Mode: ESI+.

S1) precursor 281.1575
57.0706,4 "C4H9+"; 67.0550,3 "C5H7+"; 69.0706,6 "C5H9+"; 71.0499,2; 81.0706,8 "C6H9+"; 83.0864,6 "C6H11+"; 85.0291,11 "C4H5O2+"; 95.0860,8 "C7H11+"; 99.0452,2; 109.1019,7 "C8H13+"; 113.0604,2; 121.1014,2; 123.1175,3 "C9H15+"; 147.1173,2; 209.1006,3; 263.1469,66 "C16H23OS+ loss of H2O"; 263.2016,3; 281.1577,100 "C16H25O2S+ (precursor)"
What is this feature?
Ion formula probably C16H25O2S+. RT = 1131 s

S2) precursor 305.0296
57.0708,3; 69.0708,4; 81.0704,6; 92.0962,3; 95.0861,5; 109.0654,5; 110.8970,3; 111.0807,10; 111.1171,5; 123.1172,3; 125.0966,3; 151.0388,5; 187.0399,24 "C11H7O3+"; 243.0289,100 "C13H7O5+ loss of CH2O3"; 261.0396,51 "C13H9O6+ loss of CO2"; 287.0199,50; 305.0304,34 "C14H9O8+ (precursor)"
What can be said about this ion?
Likely formula C14H8O8 ([M+H]+, ion C14H9O8+). RT = 1072 s.
Possible structures for C14H8O8 [M+H]+ (probability): naphthalene-1,4,5,8-tetracarboxylic acid, O=C(O)c1ccc(C(=O)O)c2c(C(=O)O)ccc(C(=O)O)c12 35%; not listed 65%

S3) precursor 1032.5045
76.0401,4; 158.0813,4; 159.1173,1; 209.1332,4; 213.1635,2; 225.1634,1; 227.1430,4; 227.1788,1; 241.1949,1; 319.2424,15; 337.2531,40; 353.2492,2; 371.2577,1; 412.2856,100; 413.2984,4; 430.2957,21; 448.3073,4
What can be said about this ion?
Unknown. RT = 1112 s

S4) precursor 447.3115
91.0581,27; 95.0862,51 "C7H11+"; 107.0861,21 "C8H11+"; 109.1019,25 "C8H13+"; 121.1018,22 "C9H13+"; 123.0809,32 "C8H11O+"; 133.1020,37 "C10H13+"; 147.1171,27 "C11H15+"; 159.1175,34 "C12H15+"; 229.1584,49; 243.1750,31 "C17H23O+"; 257.1910,24 "C18H25O+"; 271.2062,28 "C19H27O+"; 301.2174,25 "C20H29O2+"; 319.2278,46 "C20H31O3+"; 393.2809,56 "C27H37O2+ loss of 3 H2O"; 411.2896,100 "C27H39O3+ loss of 2 H2O"; 429.3014,67 "C27H41O4+ loss of H2O"
What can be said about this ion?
Ion formula C27H43O5+; adduct and structure open. RT = 1133 s.
Possible structures (probability): CC(CCC(=O)O)C1CCC2(C)C3C(=O)CC4C(C)(C)C(O)CCC4(C)C3C(=O)CC12C as [M+H]+ 6%; CC(CCC(O)C(C)C(=O)O)C1CCC2C3C(O)CC4CC(=O)CCC4(C)C3CC(O)C12C as [M+H-H2O]+ (in silico) 5%; CC(CCCC(CO)C(=O)O)C1CCC2C3C(O)CC4CC(=O)CCC4(C)C3CC(O)C12C as [M+H-H2O]+ (in silico) 3%; not listed 86%

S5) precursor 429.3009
81.0707,31; 95.0862,91 "C7H11+"; 109.1017,33 "C8H13+"; 115.0394,34; 121.1016,47 "C9H13+"; 123.0811,55 "C8H11O+"; 133.1011,41 "C10H13+"; 141.0911,31; 147.1171,36 "C11H15+"; 159.1168,55 "C12H15+"; 161.1324,50 "C12H17+"; 173.1333,33 "C13H17+"; 229.1593,85 "C16H21O+"; 271.2060,43 "C19H27O+"; 319.2280,85 "C20H31O3+"; 393.2799,64 "C27H37O2+ loss of 2 H2O"; 411.2906,100 "C27H39O3+ loss of H2O"; 429.3065,51 "C27H41O4+ (precursor)"
Best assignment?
Level 3: related to the [M+H-2H2O]+ ion of 3-Dehydrocholic acid, CC(CCC(=O)O)C1CCC2C3C(O)CC4CC(=O)CCC4(C)C3CC(O)C12C, with +C3H6O (+58.0419 Da). Ion formula C27H41O4+. The formula is firmer than the structure. Possibly an in-source product of S4. RT = 1133 s

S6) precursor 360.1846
69.0706,7 "C5H9+"; 81.0707,19 "C6H9+"; 95.0861,76 "C7H11+"; 107.0864,8 "C8H11+"; 109.1016,52 "C8H13+"; 119.0862,7 "C9H11+"; 121.0651,7 "C8H9O+"; 121.1014,11 "C9H13+"; 123.1170,9 "C9H15+"; 126.0224,44 "C2H8NO3S+"; 133.1018,9 "C10H13+"; 135.0814,6 "C9H11O+"; 189.1642,100 "C14H21+"; 198.8629,6; 199.1493,9 "C15H19+"; 217.1590,61 "C15H21O+"; 248.0948,9; 342.1754,31 "C17H28NO4S+ loss of H2O"
Identity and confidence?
Likely formula C17H29NO5S ([M+H]+, ion C17H30NO5S+). RT = 1087 s

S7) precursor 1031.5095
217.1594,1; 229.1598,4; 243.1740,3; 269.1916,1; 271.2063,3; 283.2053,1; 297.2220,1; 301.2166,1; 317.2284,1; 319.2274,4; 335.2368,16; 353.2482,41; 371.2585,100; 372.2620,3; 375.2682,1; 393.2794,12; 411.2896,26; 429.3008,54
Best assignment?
No confident match or formula. RT = 1134 s

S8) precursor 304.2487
69.0707,35 "C5H9+"; 111.1173,100 "C8H15+"; 111.1471,2; 199.1699,3
Best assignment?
[M+NH4]+ of C16H30O4: 2,2,4-Trimethyl-1,3-pentadienol diisobutyrate, CC(C)C(=O)OCC(C)(C)C(OC(=O)C(C)C)C(C)C. Likely class: Carboxylic acids and derivatives. RT = 1138 s.
Possible structures for C16H30O4 [M+NH4]+ (probability): 2,2,4-Trimethyl-1,3-pentadienol diisobutyrate, CC(C)C(=O)OCC(C)(C)C(OC(=O)C(C)C)C(C)C 90%; not listed 10%

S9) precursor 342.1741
67.0551,9 "C5H7+"; 81.0706,14 "C6H9+"; 95.0863,30 "C7H11+"; 107.0860,15 "C8H11+"; 109.1017,48 "C8H13+"; 119.0859,8 "C9H11+"; 126.0224,42 "C2H8NO3S+"; 133.1014,8 "C10H13+"; 147.1171,4 "C11H15+"; 161.1331,7 "C12H17+"; 189.1642,100 "C14H21+"; 199.1486,9 "C15H19+"; 217.1593,44 "C15H21O+"; 234.0799,4; 248.0944,3; 260.0954,8 "C11H18NO4S+ loss of C6H10"; 262.1112,7 "C11H20NO4S+ loss of C6H8"; 342.1740,14 "C17H28NO4S+ (precursor)"
Best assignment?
Ion formula C17H28NO4S+; adduct and structure open. Likely class: Prenol lipids. RT = 1097 s

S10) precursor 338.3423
57.0708,54 "C4H9+"; 67.0550,29 "C5H7+"; 69.0708,85 "C5H9+"; 71.0863,50 "C5H11+"; 81.0707,64 "C6H9+"; 83.0862,100 "C6H11+"; 95.0863,78 "C7H11+"; 97.1018,87 "C7H13+"; 107.0859,27 "C8H11+"; 109.1017,44 "C8H13+"; 111.1174,54 "C8H15+"; 114.0914,47 "C6H12NO+"; 121.1018,40 "C9H13+"; 123.1173,28 "C9H15+"; 125.0966,27 "C8H13O+"; 135.1172,38 "C10H15+"; 149.1328,40 "C11H17+"; 338.3429,34 "C22H44NO+ (precursor)"
Which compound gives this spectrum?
FA 22:1 amide, C22H43NO, [M+H]+ (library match). The chain is known only by its carbons and double bonds. (fatty acid amide). RT = 1072 s

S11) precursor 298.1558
57.0708,15 "C4H9+"; 71.0863,6 "C5H11+"; 81.0342,17 "C5H5O+"; 81.0707,5 "C6H9+"; 83.0500,5 "C5H7O+"; 83.0860,7 "C6H11+"; 85.1020,7 "C6H13+"; 95.0499,16 "C6H7O+"; 95.0862,17 "C7H11+"; 97.1017,7 "C7H13+"; 111.1173,4 "C8H15+"; 121.1016,5 "C9H13+"; 123.1172,5 "C9H15+"; 279.1423,19; 279.2333,5; 280.1455,100 "C17H18N3O+ loss of H2O"; 280.2343,4; 298.1570,13 "C17H20N3O2+ (precursor)"
Identity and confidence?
Level 4: C17H19N3O2 | [M+H]+. RT = 1086 s

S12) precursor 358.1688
54.9082,2; 81.0705,3; 85.1015,2; 109.0650,2; 109.1020,7 "C8H13+"; 119.0858,2; 147.1174,5 "C11H15+"; 187.1489,13 "C14H19+"; 205.1593,100 "C14H21O+"; 215.1435,3; 233.1542,31 "C15H21O2+"; 251.1651,8 "C15H23O3+"; 274.2020,2; 358.1678,15 "C17H28NO5S+ (precursor)"
What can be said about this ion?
Ion formula C17H28NO5S+; adduct and structure open. RT = 1105 s

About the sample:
Organism: Mus musculus
Mass spectrometer: Q-Exactive
Study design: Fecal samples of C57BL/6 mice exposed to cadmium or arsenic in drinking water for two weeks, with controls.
Run details: method: nanoLC Q-Exactive positive DDA; material: feces; time: 2 weeks exposure; strain: C57BL/6; medium: drinking water
Data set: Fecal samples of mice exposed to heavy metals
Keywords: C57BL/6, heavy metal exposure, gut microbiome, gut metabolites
